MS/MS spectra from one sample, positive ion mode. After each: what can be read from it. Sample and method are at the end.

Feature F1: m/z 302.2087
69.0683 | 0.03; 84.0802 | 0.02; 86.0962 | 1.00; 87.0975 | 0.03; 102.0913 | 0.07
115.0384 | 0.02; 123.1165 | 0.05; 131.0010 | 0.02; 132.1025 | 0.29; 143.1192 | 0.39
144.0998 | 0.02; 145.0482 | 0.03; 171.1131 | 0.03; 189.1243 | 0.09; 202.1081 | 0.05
Likely formula C14H27N3O4 ([M+H]+, ion C14H28N3O4+). Confidence 0.99. Retention 181 s.
Assigned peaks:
- 86.0962: C5H12N+
- 102.0913: C5H12NO+
- 123.1165: C9H15+
- 132.1025: C6H14NO2+
- 189.1243: C8H17N2O3+
- 202.1081: C9H16NO4+

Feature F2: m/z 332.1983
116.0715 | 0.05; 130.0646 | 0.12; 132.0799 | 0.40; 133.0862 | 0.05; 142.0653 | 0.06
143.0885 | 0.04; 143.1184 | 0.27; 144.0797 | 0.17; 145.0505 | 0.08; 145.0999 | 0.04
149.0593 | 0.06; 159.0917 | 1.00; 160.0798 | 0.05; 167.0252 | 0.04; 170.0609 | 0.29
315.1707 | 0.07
Likely formula C18H25N3O3 ([M+H]+, ion C18H26N3O3+). Likely class: Carboxylic acids and derivatives. Confidence 0.98. Retention 230 s.
Assigned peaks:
- 116.0715: C5H10NO2+
- 130.0646: C9H8N+
- 142.0653: C10H8N+
- 143.1184: C7H15N2O+
- 149.0593: C9H9O2+
- 159.0917: C10H11N2+
- 170.0609: C11H8NO+
- 315.1707: C18H23N2O3+ (loss of NH3)

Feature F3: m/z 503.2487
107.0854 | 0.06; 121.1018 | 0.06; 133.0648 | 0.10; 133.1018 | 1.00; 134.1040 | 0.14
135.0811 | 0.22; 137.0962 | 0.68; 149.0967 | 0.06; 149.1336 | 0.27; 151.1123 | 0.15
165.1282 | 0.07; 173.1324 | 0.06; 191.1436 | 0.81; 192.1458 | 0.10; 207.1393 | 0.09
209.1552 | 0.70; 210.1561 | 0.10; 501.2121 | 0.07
Likely formula C24H38O11 ([M+H]+, ion C24H39O11+). Likely class: Fatty Acyls. Confidence 0.97. Retention 202 s.
Assigned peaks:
- 107.0854: C8H11+
- 121.1018: C9H13+
- 133.0648: C9H9O+
- 133.1018: C10H13+
- 135.0811: C9H11O+
- 137.0962: C9H13O+
- 149.0967: C10H13O+
- 149.1336: C11H17+
- 151.1123: C10H15O+
- 165.1282: C11H17O+
- 173.1324: C13H17+
- 191.1436: C13H19O+
Candidates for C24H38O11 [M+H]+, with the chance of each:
- Eriojaposide A, CC1=CC(=O)CC(C)(C)C1C=CC(C)OC1OC(COC2OCC(O)C(O)C2O)C(O)C(O)C1O, p=0.27
- CC1=CC(=O)CC(C)(C)C1C=CC(C)OC1OC(COC2OC(CO)C(O)C2O)C(O)C(O)C1O, p=0.10
- 3-Oxo-alpha-ionol 9-[apiosyl-(1->6)-glucoside], CC1=CC(=O)CC(C)(C)C1C=CC(C)OC1OC(COC2OCC(O)(CO)C2O)C(O)C(O)C1O, p=0.08
- none of these, p=0.55

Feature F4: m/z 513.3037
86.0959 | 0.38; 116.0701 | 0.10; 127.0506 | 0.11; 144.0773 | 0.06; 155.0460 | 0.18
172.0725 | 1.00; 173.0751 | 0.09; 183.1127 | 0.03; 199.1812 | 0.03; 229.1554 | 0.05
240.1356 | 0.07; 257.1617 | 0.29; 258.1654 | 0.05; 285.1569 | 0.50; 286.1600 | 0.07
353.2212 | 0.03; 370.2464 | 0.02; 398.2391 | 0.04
Likely formula C23H40N6O7 ([M+H]+, ion C23H41N6O7+). Likely class: Polypeptides. Confidence 0.99. Retention 192 s.
Assigned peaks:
- 86.0959: C5H12N+
- 116.0701: C5H10NO2+
- 127.0506: C5H7N2O2+
- 144.0773: C5H10N3O2+
- 155.0460: C6H7N2O3+
- 172.0725: C6H10N3O3+
- 229.1554: C11H21N2O3+
- 257.1617: C11H21N4O3+
- 285.1569: C12H21N4O4+
- 398.2391: C18H32N5O5+

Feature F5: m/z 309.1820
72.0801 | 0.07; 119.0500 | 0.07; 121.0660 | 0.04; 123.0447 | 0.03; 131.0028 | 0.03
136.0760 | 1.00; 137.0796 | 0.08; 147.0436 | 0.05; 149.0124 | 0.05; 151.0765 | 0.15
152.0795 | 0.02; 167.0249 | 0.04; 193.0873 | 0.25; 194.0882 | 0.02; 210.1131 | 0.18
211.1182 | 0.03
Likely formula C16H24N2O4 ([M+H]+, ion C16H25N2O4+). Likely class: Carboxylic acids and derivatives. Confidence 0.99. Retention 184 s.
Assigned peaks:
- 72.0801: C4H10N+
- 119.0500: C8H7O+
- 136.0760: C8H10NO+
- 147.0436: C9H7O2+
- 151.0765: C9H11O2+
- 210.1131: C11H16NO3+ (loss of C5H9NO)
Candidates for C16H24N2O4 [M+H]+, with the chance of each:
- CCOC(=O)C(Cc1ccc(O)cc1)NC(=O)C(N)C(C)C (in silico), p=0.20
- none of these, p=0.80

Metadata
Species: Malus domestica
Acquired on: maXis
Strain: Granny
Extract: ethanol-water (9:1)
Material: apple cider
Method: maXis Impact HD, C18, positive
